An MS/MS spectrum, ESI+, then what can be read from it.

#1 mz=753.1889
>30%: [299.0547 [C16H11O6+] 329.0657 [C17H13O7+] 413.0874 [C21H17O9+] 607.1303 [C27H27O16+]]
5-30%: [71.0495 [C4H7O+] 85.0287 [C4H5O2+] 287.0549 [C15H11O6+] 311.0550 [C17H11O6+] 313.0699 [C17H13O6+] 323.0551 [C18H11O6+] 325.0709 [C18H13O6+] 327.0496 [C17H11O7+] 339.0500 [C18H11O7+] 339.0875 [C19H15O6+] 341.0666 [C18H13O7+] 367.0818 [C20H15O7+] 395.0768 [C21H15O8+] 553.0985 571.1094 [C27H23O14+] 589.1194 [C27H25O15+]]
<5%: [127.0391 283.0600 286.0463 297.0765 300.0618 324.0625 325.0341 337.0695 338.0789 349.0704 351.0501 353.0664 359.0775 366.0721 377.0668 [C21H13O7+] 411.0700]
Which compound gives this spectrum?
Ion C33H37O20+, likely [M+H]+ of C33H36O20; structure open. Likely class: Flavonoids. Confidence 0.96. Retention time: 531 s.

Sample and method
Source given for the study: Solanum lycopersicum
MS platform: Q Exactive
Method: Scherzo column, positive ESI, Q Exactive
Material: soil
Extract: methanol-water (1:1)
Project: Tomato Endophyte Positive Mode
